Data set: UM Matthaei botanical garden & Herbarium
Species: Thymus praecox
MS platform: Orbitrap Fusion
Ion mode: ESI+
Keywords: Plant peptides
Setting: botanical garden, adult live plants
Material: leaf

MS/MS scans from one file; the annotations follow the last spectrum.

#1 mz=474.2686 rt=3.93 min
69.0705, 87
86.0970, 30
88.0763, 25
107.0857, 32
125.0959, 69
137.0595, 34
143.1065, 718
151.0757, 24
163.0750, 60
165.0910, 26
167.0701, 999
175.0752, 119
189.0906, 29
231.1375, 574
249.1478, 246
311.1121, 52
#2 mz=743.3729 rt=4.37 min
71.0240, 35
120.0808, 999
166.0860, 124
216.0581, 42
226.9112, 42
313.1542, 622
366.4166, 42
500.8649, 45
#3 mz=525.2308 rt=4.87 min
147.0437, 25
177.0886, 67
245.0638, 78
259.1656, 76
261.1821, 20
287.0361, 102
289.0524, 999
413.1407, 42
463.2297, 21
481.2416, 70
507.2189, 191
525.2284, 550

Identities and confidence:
1 (474.2686): Not annotated.
2 (743.3729): No annotation.
3 (525.2308): No annotation.
